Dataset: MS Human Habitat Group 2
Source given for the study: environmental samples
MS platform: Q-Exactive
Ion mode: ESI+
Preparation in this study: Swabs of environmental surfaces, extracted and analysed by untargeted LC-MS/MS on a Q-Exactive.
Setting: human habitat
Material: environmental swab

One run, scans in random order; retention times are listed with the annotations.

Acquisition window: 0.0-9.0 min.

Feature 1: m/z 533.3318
**Strong (> 33 %)** 387.237 [C20H35O7+ loss of C7H14O3], 373.222 [C19H33O7+ loss of C8H16O3], 355.211 [C19H31O6+ loss of C8H18O4], 189.112 [C9H17O4+], 184.073 [C9H12O4+•], 175.096 [C8H15O4+], 125.096, 111.081 [C7H11O+], 97.102 [C7H13+], 83.086 [C6H11+]
Call: Ion C27H49O10+; neutral C27H48O10, RDBE 4; structure open. Eluted at 4.52 min.

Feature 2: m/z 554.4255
**Weak (≤ 8 %)** 554.427 [C28H60NO9+ precursor], 177.112 [C8H17O4+], 131.070 [C6H11O3+], 103.076 [C5H11O2+], 88.048
**Medium (8–33 %)** 133.086 [C6H13O3+], 103.039 [C4H7O3+], 89.060 [C4H9O2+], 85.102 [C6H13+]
**Strong (> 33 %)** 87.045 [C4H7O2+]
Call: Ion C28H60NO9+, likely [M+NH4]+ of C28H56O9; structure open. (p = 0.97). Eluted at 5.71 min.

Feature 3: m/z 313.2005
**Medium (8–33 %)** 147.065 [C6H11O4+ loss of C11H18O], 95.086 [C7H11+], 93.070 [C7H9+], 83.086 [C6H11+], 83.050 [C5H7O+]
**Strong (> 33 %)** 167.143 [C11H19O+ loss of C6H10O4], 149.132 [C11H17+ loss of C6H12O5], 129.055 [C6H9O3+ loss of C11H20O2], 111.044 [C6H7O2+], 101.060 [C5H9O2+]
Call: Ion formula C17H29O5+; adduct and structure open. (p = 0.99). Eluted at 4.57 min.

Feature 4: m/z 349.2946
**Weak (≤ 8 %)** 228.204, 177.112, 107.071 [C4H11O3+], 86.105
**Medium (8–33 %)** 195.123 [C8H19O5+ loss of C11H22], 151.096 [C6H15O4+ loss of C13H26O]
**Strong (> 33 %)** 227.200, 133.086, 89.060, 85.102 [C6H13+]
Call: Ion C19H41O5+, likely [M+H]+ of C19H40O5; structure open. Class: Organooxygen compounds. (p = 0.94). Eluted at 5.42 min.
Chance of each structure for C19H40O5 [M+H]+: 0.30 2-[2-[2-(2-undecoxyethoxy)ethoxy]ethoxy]ethanol, CCCCCCCCCCCOCCOCCOCCOCCO; 0.06 2-[2-[2-[2-(3-methyldecoxy)ethoxy]ethoxy]ethoxy]ethanol, CCCCCCCC(C)CCOCCOCCOCCOCCO; 0.05 2-[2-[2-[2-(2-methyldecoxy)ethoxy]ethoxy]ethoxy]ethanol, CCCCCCCCC(C)COCCOCCOCCOCCO; 0.04 2-[2-[2-[2-(9-methyldecoxy)ethoxy]ethoxy]ethoxy]ethanol, CC(C)CCCCCCCCOCCOCCOCCOCCO; 0.03 2-[2-[2-[2-(4-methyldecoxy)ethoxy]ethoxy]ethoxy]ethanol, CCCCCCC(C)CCCOCCOCCOCCOCCO; 0.52 not listed

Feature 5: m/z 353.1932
**Weak (≤ 8 %)** 149.096 [C10H13O+], 125.096, 121.101 [C9H13+], 109.101 [C8H13+], 81.070 [C6H9+]
**Medium (8–33 %)** 167.107 [C10H15O2+ loss of C7H15NaO4], 107.086 [C8H11+], 95.086 [C7H11+], 93.070 [C7H9+]
**Strong (> 33 %)** 353.193 [C17H30NaO6+ precursor]
Call: Ion C17H30NaO6+, likely [M+Na]+ of C17H30O6; structure open. Class: Fatty Acyls. Another ion of the same compound would help confirm this. (p = 0.91). Eluted at 4.46 min.

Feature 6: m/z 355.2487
**Medium (8–33 %)** 209.190 [C14H25O+ loss of C6H10O4], 191.179 [C14H23+ loss of C6H12O5], 147.065 [C6H11O4+], 109.101 [C8H13+], 95.086 [C7H11+], 83.050 [C5H7O+], 81.070 [C6H9+]
**Strong (> 33 %)** 129.055 [C6H9O3+], 111.044 [C6H7O2+], 101.060 [C5H9O2+]
Call: Ion formula C20H35O5+; adduct and structure open. (p = 0.98). Eluted at 5.15 min.

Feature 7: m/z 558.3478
**Weak (≤ 8 %)** 523.311 [C25H47O11+ loss of H2O + NH3], 347.206, 125.096, 97.102 [C7H13+]
**Medium (8–33 %)** 303.180 [C15H27O6+], 259.154 [C13H23O5+], 216.131, 133.086 [C6H13O3+], 89.060 [C4H9O2+]
**Strong (> 33 %)** 215.128 [C11H19O4+]
Call: Ion C25H52NO12+, likely [M+NH4]+ of C25H48O12; structure open. (p = 0.93). Eluted at 3.45 min.
Chance of each structure for C25H48O12 [M+NH4]+: 0.09 O=C(O)CCCCCCCC(=O)OCCOCCOCCOCCOCCOCCOCCOCCO (in silico); 0.04 O=C(CCCCCCCC(=O)OCCOCCOCCOCCO)OCCOCCOCCOCCO (in silico); 0.87 not listed

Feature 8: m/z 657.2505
**Weak (≤ 8 %)** 157.065 [C11H9O+], 149.060 [C9H9O2+], 133.086 [C6H13O3+], 81.034 [C5H5O+], 79.055 [C6H7+]
**Medium (8–33 %)** 182.053, 133.065 [C9H9O+], 107.049 [C7H7O+], 89.060 [C4H9O2+]
**Strong (> 33 %)** 181.049 [C9H9O4+]
Call: Ion formula C34H41O13+; adduct and structure open. Class: Tannins. (p = 0.99). Eluted at 3.42 min.

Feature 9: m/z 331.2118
**Medium (8–33 %)** 185.153 [C11H21O2+ loss of C6H10O4], 93.070 [C7H9+], 83.086 [C6H11+], 83.050 [C5H7O+]
**Strong (> 33 %)** 167.143 [C11H19O+ loss of C6H12O5], 149.132 [C11H17+ loss of C6H14O6], 147.065 [C6H11O4+ loss of C11H20O2], 129.055 [C6H9O3+], 111.044 [C6H7O2+], 101.060 [C5H9O2+]
Call: Ion C17H31O6+, likely [M+H]+ of C17H30O6; structure open. (p = 0.97). Eluted at 4.59 min.
Chance of each structure for C17H30O6 [M+H]+: 0.08 O=C(O)CCCCCCCCCCOC(=O)CCCCC(=O)O (in silico); 0.03 CCCCCCCCC(CC(=O)O)OC(=O)CCCCC(=O)O (in silico); 0.89 not listed

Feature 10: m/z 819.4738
**Weak (≤ 8 %)** 221.055 [C6H15NaO5P+]
**Medium (8–33 %)** 422.235, 341.266 [C18H38NaO4+], 321.143 [C12H27NaO6P+], 146.982
**Strong (> 33 %)** 421.232 [C18H39NaO7P+]
Call: Ion formula C36H78NaO14P2+; adduct and structure open. Class: Organic phosphoric acids and derivatives. (p = 0.99). Eluted at 5.35 min.

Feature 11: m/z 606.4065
**Weak (≤ 8 %)** 181.052, 117.093
**Medium (8–33 %)** 177.112 [C8H17O4+], 175.135 [C12H17N+•], 131.107 [C7H15O2+], 87.082, 87.045 [C4H7O2+], 86.097
**Strong (> 33 %)** 133.086 [C6H13O3+], 89.060 [C4H9O2+]
Call: Ion C27H60NO13+, likely [M+NH4]+ of C27H56O13; structure open. Class: Organooxygen compounds. (p = 0.96). Eluted at 3.18 min.
Chance of each structure for C27H56O13 [M+NH4]+: 0.28 CCCOCCOCCOCCOCCOCCOCCOCCOCCOCCOCCOCCOCCO; 0.24 CC(C)OCCOCCOCCOCCOCCOCCOCCOCCOCCOCCOCCOCCO; 0.48 not listed

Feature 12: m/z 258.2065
**Medium (8–33 %)** 240.196 [C14H26NO2+ loss of H2O], 231.214, 121.101 [C9H13+ loss of C5H15NO3], 109.101 [C8H13+ loss of C6H15NO3], 95.086 [C7H11+ loss of C7H17NO3], 81.070 [C6H9+ loss of C8H19NO3]
**Strong (> 33 %)** 230.211 [C13H28NO2+ loss of CO], 212.200 [C13H26NO+ loss of CH2O2], 132.102, 86.097
Call: Tentative composition C14H28NO3+. Another ion of the same compound would help confirm this. (p = 0.67). Eluted at 4.70 min.

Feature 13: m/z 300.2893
**Medium (8–33 %)** 85.102 [C6H13+]
**Strong (> 33 %)** 300.290 [C18H38NO2+ precursor], 283.262 [C18H35O2+ loss of NH3], 115.039, 109.101 [C8H13+ loss of C10H25NO2], 97.102 [C7H13+], 95.086 [C7H11+], 87.045, 83.086 [C6H11+], 81.070 [C6H9+]
Call: Level 3: related to the [M+H]+ ion of Heptadecanoyl Ethanolamide, CCCCCCCCCCCCCCCCC(=O)NCCO, with -CH2 (-14.0157 Da). 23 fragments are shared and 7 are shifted. Formula C18H37NO2, [M+H]+. Reads as one CH2 fewer (demethylated form or lower homolog). The scaffold is a hypothesis. Eluted at 5.61 min.

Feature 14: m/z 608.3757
**Medium (8–33 %)** 592.353, 227.127 [C12H19O4+], 133.086 [C6H13O3+], 125.096, 87.045 [C4H7O2+], 85.102 [C6H13+]
**Strong (> 33 %)** 591.350 [C26H56O12P+ loss of NH3], 169.026 [C4H10O5P+], 125.000 [C2H6O4P+], 89.060 [C4H9O2+]
Call: Ion C26H59NO12P+, likely [M+NH4]+ of C26H55O12P; structure open. Class: Organic phosphoric acids and derivatives. (p = 0.97). Eluted at 4.91 min.
Chance of each structure for C26H55O12P [M+NH4]+: 0.13 CCCCCCCCCCOCCOCCOCCOCCOCCOCCOCCOCCOP(=O)(O)O (in silico); 0.87 not listed

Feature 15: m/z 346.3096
**Weak (≤ 8 %)** 129.055, 120.089, 111.044, 101.060
**Medium (8–33 %)** 256.263 [C16H34NO+ loss of C7H6], 254.247 [C16H32NO+ loss of C7H8], 226.216 [C14H28NO+ loss of C9H12]
**Strong (> 33 %)** 346.310 [C23H40NO+ precursor], 119.086 [C9H11+], 91.055 [C7H7+]
Call: Ion formula C23H40NO+; adduct and structure open. (p = 0.99). Eluted at 4.61 min.

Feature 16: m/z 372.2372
**Medium (8–33 %)** 189.112 [C9H17O4+ loss of C10H17NO2], 156.102 [C8H14NO2+], 125.096, 93.070 [C7H9+], 81.070 [C6H9+]
**Strong (> 33 %)** 354.227 [C19H32NO5+ loss of H2O], 344.243 [C18H34NO5+ loss of CO], 326.232 [C18H32NO4+ loss of CH2O2], 167.106 [C10H15O2+], 107.086 [C8H11+]
Call: Ion formula C19H34NO6+; adduct and structure open. (p = 0.99). Eluted at 4.38 min.

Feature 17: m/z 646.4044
**Weak (≤ 8 %)** 99.044 [C5H7O2+], 79.055 [C6H7+]
**Medium (8–33 %)** 303.180 [C15H27O6+], 259.154 [C13H23O5+], 216.131, 133.086 [C6H13O3+], 125.096, 89.060 [C4H9O2+], 81.034 [C5H5O+]
**Strong (> 33 %)** 215.128 [C11H19O4+]
Call: Ion C29H60NO14+, likely [M+NH4]+ of C29H56O14; structure open. (p = 0.95). Eluted at 3.53 min.
Chance of each structure for C29H56O14 [M+NH4]+: 0.16 O=C(O)CCCCCCCC(=O)OCCOCCOCCOCCOCCOCCOCCOCCOCCOCCO (in silico); 0.84 not listed

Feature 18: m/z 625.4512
**Medium (8–33 %)** 437.341, 229.159 [C16H21O+], 109.101 [C8H13+]
**Strong (> 33 %)** 269.247 [C17H33O2+], 201.112 [C10H17O4+], 137.133 [C10H17+], 95.086 [C7H11+], 89.060 [C4H9O2+], 87.045 [C4H7O2+], 85.102 [C6H13+]
Call: Ion formula C32H65O11+; adduct and structure open. Another ion of the same compound would help confirm this. (p = 0.94). Eluted at 5.69 min.

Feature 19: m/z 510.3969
**Weak (≤ 8 %)** 147.102 [C7H15O3+]
**Medium (8–33 %)** 177.112 [C8H17O4+], 131.070 [C6H11O3+], 117.091 [C6H13O2+], 103.076 [C5H11O2+]
**Strong (> 33 %)** 133.086 [C6H13O3+], 103.039 [C4H7O3+], 89.060 [C4H9O2+], 87.045 [C4H7O2+], 85.102 [C6H13+]
Call: Ion C26H56NO8+, likely [M+NH4]+ of C26H52O8; structure open. (p = 0.94). Eluted at 5.76 min.
Chance of each structure for C26H52O8 [M+NH4]+: 0.13 CCCCCCCCCCCCCCOCCOCCOCCOCCOCCOCC(=O)O; 0.87 not listed

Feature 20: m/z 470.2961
**Weak (≤ 8 %)** 303.180, 133.086 [C6H13O3+], 125.096, 97.102 [C7H13+]
**Medium (8–33 %)** 435.259 [C21H39O9+ loss of H2O + NH3], 259.154, 216.131, 89.060 [C4H9O2+]
**Strong (> 33 %)** 215.128 [C11H19O4+]
Call: Ion C21H44NO10+, likely [M+NH4]+ of C21H40O10; structure open. (p = 0.94). Eluted at 3.35 min.
Chance of each structure for C21H40O10 [M+NH4]+: 0.19 O=C(O)CCCCCCCC(=O)OCCOCCOCCOCCOCCOCCO (in silico); 0.81 not listed

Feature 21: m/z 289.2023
**Weak (≤ 8 %)** 109.101 [C8H13+ loss of C7H16O5]
**Medium (8–33 %)** 271.190 [C15H27O4+ loss of H2O], 253.179 [C15H25O3+ loss of 2 H2O], 95.086 [C7H11+ loss of C8H18O5], 83.086 [C6H11+], 83.050 [C5H7O+]
**Strong (> 33 %)** 147.065 [C6H11O4+ loss of C9H18O], 129.055 [C6H9O3+ loss of C9H20O2], 111.044 [C6H7O2+ loss of C9H22O3], 101.060 [C5H9O2+ loss of C10H20O3]
Call: Ion C15H29O5+, likely [M+H]+ of C15H28O5; structure open. (p = 0.95). Eluted at 4.06 min.
Chance of each structure for C15H28O5 [M+H]+: 0.25 6-(9-hydroxynonoxy)-6-oxohexanoic acid, O=C(O)CCCCC(=O)OCCCCCCCCCO; 0.75 not listed

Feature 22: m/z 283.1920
**Strong (> 33 %)** 240.232, 153.127 [C10H17O+ loss of C6H10O3], 135.117 [C10H15+ loss of C6H12O4], 113.060 [C6H9O2+ loss of C10H18O2], 111.044 [C6H7O2+ loss of C10H20O2], 109.101 [C8H13+ loss of C8H14O4], 107.086 [C8H11+ loss of C8H16O4], 101.060 [C5H9O2+ loss of C11H18O2], 95.086 [C7H11+ loss of C9H16O4], 81.070 [C6H9+]
Call: Ion formula C16H27O4+; adduct and structure open. (p = 0.99). Eluted at 4.64 min.

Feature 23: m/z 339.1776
**Medium (8–33 %)** 153.091 [C9H13O2+ loss of C7H15NaO4], 149.060 [C9H9O2+ loss of C7H19NaO4], 137.060 [C8H9O2+], 125.096, 123.081 [C8H11O+], 107.086 [C8H11+], 99.044 [C5H7O2+], 95.086 [C7H11+], 81.070 [C6H9+]
**Strong (> 33 %)** 339.177 [C16H28NaO6+ precursor]
Call: Ion formula C16H28NaO6+; adduct and structure open. Another ion of the same compound would help confirm this. (p = 0.91). Eluted at 4.16 min.

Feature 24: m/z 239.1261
**Medium (8–33 %)** 164.081, 107.086 [C8H11+ loss of C3H9NaO4], 99.081 [C6H11O+ loss of C5H9NaO3], 99.045 [C5H7O2+ loss of C6H13NaO2], 95.086 [C7H11+ loss of C4H9NaO4], 95.050 [C6H7O+ loss of C5H13NaO3], 81.070 [C6H9+ loss of C5H11NaO4]
**Strong (> 33 %)** 239.125 [C11H20NaO4+ precursor], 163.075, 105.034 [C7H5O+ loss of C4H15NaO3]
Call: Ion C11H20NaO4+, likely [M+Na]+ of C11H20O4; structure open. Another ion of the same compound would help confirm this. (p = 0.92). Eluted at 4.02 min.

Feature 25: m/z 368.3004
**Medium (8–33 %)** 351.280, 239.148 [C10H23O6+ loss of C8H19N], 189.112 [C9H17O4+ loss of C9H25NO2], 125.096, 107.086 [C8H11+], 97.102 [C7H13+], 95.086 [C7H11+], 81.070 [C6H9+]
**Strong (> 33 %)** 133.086 [C6H13O3+], 89.060 [C4H9O2+]
Call: Ion C18H42NO6+, likely [M+NH4]+ of C18H38O6; structure open. Class: Organooxygen compounds. (p = 0.97). Eluted at 4.82 min.
Chance of each structure for C18H38O6 [M+NH4]+: 0.36 3,6,9,12,15-Pentaoxatricosan-1-ol, CCCCCCCCOCCOCCOCCOCCOCCO; 0.64 not listed

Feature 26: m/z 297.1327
**Weak (≤ 8 %)** 145.101 [C11H13+ loss of C4H8O6]
**Medium (8–33 %)** 134.068
**Strong (> 33 %)** 133.065 [C9H9O+ loss of C6H12O5]
Call: Ion C15H21O6+, likely [M+H]+ of C15H20O6; structure open. (p = 0.92). Eluted at 4.64 min.

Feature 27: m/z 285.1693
**Medium (8–33 %)** 240.232, 147.065 [C6H11O4+ loss of C9H14O], 121.101 [C9H13+ loss of C6H12O5], 95.086 [C7H11+ loss of C8H14O5], 83.050 [C5H7O+], 81.070 [C6H9+]
**Strong (> 33 %)** 139.112 [C9H15O+ loss of C6H10O4], 129.055 [C6H9O3+ loss of C9H16O2], 111.044 [C6H7O2+ loss of C9H18O3], 101.060 [C5H9O2+ loss of C10H16O3]
Call: Ion formula C15H25O5+; adduct and structure open. (p = 0.99). Eluted at 3.99 min.

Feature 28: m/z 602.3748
**Weak (≤ 8 %)** 567.337 [C27H51O12+ loss of H2O + NH3], 347.206, 99.045 [C5H7O2+]
**Medium (8–33 %)** 303.180 [C15H27O6+], 259.154 [C13H23O5+], 216.131, 133.086 [C6H13O3+], 125.096, 89.060 [C4H9O2+]
**Strong (> 33 %)** 215.128 [C11H19O4+]
Call: Ion C27H56NO13+, likely [M+NH4]+ of C27H52O13; structure open. (p = 0.96). Eluted at 3.49 min.
Chance of each structure for C27H52O13 [M+NH4]+: 0.15 O=C(O)CCCCCCCC(=O)OCCOCCOCCOCCOCCOCCOCCOCCOCCO (in silico); 0.07 O=C(CCCCCCCC(=O)OCCOCCOCCOCCOCCO)OCCOCCOCCOCCO (in silico); 0.78 not listed

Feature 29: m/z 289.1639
**Medium (8–33 %)** 253.143 [C14H21O4+ loss of 2 H2O], 83.086 [C6H11+], 83.050 [C5H7O+]
**Strong (> 33 %)** 147.065 [C6H11O4+ loss of C8H14O2], 143.107 [C8H15O2+ loss of C6H10O4], 129.055 [C6H9O3+ loss of C8H16O3], 125.096, 111.044 [C6H7O2+ loss of C8H18O4], 101.060 [C5H9O2+ loss of C9H16O4], 97.102 [C7H13+ loss of C7H12O6]
Call: Ion formula C14H25O6+; adduct and structure open. (p = 0.99). Eluted at 3.65 min.

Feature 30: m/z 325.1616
**Weak (≤ 8 %)** 143.072, 137.060 [C8H9O2+ loss of C7H17NaO4], 125.096, 107.086 [C8H11+], 95.086 [C7H11+], 93.070 [C7H9+], 81.070 [C6H9+]
**Medium (8–33 %)** 149.060 [C9H9O2+ loss of C6H17NaO4], 99.044 [C5H7O2+]
**Strong (> 33 %)** 325.162 [C15H26NaO6+ precursor]
Call: Ion formula C15H26NaO6+; adduct and structure open. Another ion of the same compound would help confirm this. (p = 0.98). Eluted at 3.97 min.

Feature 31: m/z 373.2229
**Medium (8–33 %)** 245.138 [C12H21O5+ loss of C7H12O2], 198.185, 189.112 [C9H17O4+ loss of C10H16O3], 107.086 [C8H11+]
**Strong (> 33 %)** 373.223 [C19H33O7+ precursor], 175.097 [C8H15O4+ loss of C11H18O3], 125.096, 111.081 [C7H11O+], 97.102 [C7H13+], 83.086 [C6H11+]
Call: Ion formula C19H33O7+; adduct and structure open. Another ion of the same compound would help confirm this. (p = 0.93). Eluted at 3.57 min.

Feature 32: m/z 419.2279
**Strong (> 33 %)** 401.217 [C20H33O8+ loss of H2O], 245.138 [C12H21O5+ loss of C8H14O4], 231.122 [C11H19O5+ loss of C9H16O4], 227.128 [C12H19O4+ loss of C8H16O5], 213.112 [C11H17O4+], 189.112 [C9H17O4+], 175.096 [C8H15O4+], 125.096, 97.102 [C7H13+], 83.086 [C6H11+]
Call: Ion formula C20H35O9+; adduct and structure open. Another ion of the same compound would help confirm this. (p = 0.95). Eluted at 3.78 min.

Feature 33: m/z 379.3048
**Weak (≤ 8 %)** 239.149 [C10H23O6+ loss of C10H20], 177.112 [C8H17O4+], 90.063
**Medium (8–33 %)** 85.102 [C6H13+]
**Strong (> 33 %)** 133.086 [C6H13O3+], 89.060 [C4H9O2+]
Call: Ion formula C20H43O6+; adduct and structure open. Class: Organooxygen compounds. (p = 1.00). Eluted at 5.26 min.

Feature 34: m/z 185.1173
**Medium (8–33 %)** 123.117 [C9H15+ loss of CH2O3], 83.050 [C5H7O+ loss of C5H10O2]
**Strong (> 33 %)** 139.112 [C9H15O+ loss of CH2O2], 121.101 [C9H13+ loss of CH2O2 + H2O], 97.102 [C7H13+ loss of C3H4O3], 97.065 [C6H9O+ loss of C4H8O2], 95.086 [C7H11+ loss of C3H6O3], 93.070 [C7H9+ loss of C3H8O3], 81.070 [C6H9+ loss of C4H8O3], 79.055 [C6H7+ loss of C4H10O3]
Call: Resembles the [M+H-H2O]+ spectrum of Brassylic acid (O=C(O)CCCCCCCCCCCC(=O)O, m/z 227.1642); the precursor differs by -C3H6. 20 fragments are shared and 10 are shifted. That gives C10H17O3+. The formula is firmer than the structure. Eluted at 3.25 min.
